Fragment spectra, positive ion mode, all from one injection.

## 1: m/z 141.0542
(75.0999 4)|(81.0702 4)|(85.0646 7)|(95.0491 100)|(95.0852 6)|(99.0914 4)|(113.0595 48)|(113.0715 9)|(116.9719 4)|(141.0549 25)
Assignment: Ion formula C7H9O3+; adduct and structure open. Eluted at 2.8 min.

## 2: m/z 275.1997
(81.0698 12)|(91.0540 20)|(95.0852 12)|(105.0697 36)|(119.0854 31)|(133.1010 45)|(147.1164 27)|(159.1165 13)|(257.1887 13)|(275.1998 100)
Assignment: Ion formula C18H27O2+; adduct and structure open. Eluted at 3.3 min.

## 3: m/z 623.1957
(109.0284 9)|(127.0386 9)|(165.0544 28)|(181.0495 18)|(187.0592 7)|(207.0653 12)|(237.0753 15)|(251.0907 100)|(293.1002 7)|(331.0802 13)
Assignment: Ion formula C29H35O15+; adduct and structure open. Eluted at 2.5 min.

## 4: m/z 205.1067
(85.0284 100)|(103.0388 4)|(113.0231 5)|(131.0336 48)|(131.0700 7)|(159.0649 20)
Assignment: C9H17O5+; most likely C9H16O5 as [M+H]+. No structure assigned. Eluted at 2.5 min.
Ranked candidates for C9H16O5 [M+H]+: diethyl 2-hydroxypentanedioate, CCOC(=O)CCC(O)C(=O)OCC: 0.15; none of these: 0.85

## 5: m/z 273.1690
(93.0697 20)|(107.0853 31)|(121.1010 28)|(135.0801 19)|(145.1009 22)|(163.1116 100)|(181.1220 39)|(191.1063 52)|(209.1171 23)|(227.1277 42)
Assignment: Peaks explained: 227.1277 C12H19O4+, 191.1063 C12H15O2+, 181.1220 C11H17O2+, 163.1116 C11H15O+, 121.1010 C9H13+, 107.0853 C8H11+. C14H25O5+; most likely C14H24O5 as [M+H]+. No structure assigned. Eluted at 3.5 min.

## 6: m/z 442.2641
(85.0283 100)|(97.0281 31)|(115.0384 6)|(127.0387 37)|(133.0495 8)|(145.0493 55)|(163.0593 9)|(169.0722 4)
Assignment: C19H40NO10+; most likely C19H36O10 as [M+NH4]+. No structure assigned. Eluted at 2.8 min.

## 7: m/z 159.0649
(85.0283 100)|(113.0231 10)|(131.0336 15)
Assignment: Ion formula C7H11O4+; adduct and structure open. Eluted at 2.5 min.

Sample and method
Mass spectrometer: Q Exactive
Sample metadata: material: wine stain extract; method: C18 reverse phase, ESI positive, Q Exactive; run type: standard; extract: methanol-water (1:1)
Data set: phase2 1000 teeth
Tags: Teeth, Stains
Accession: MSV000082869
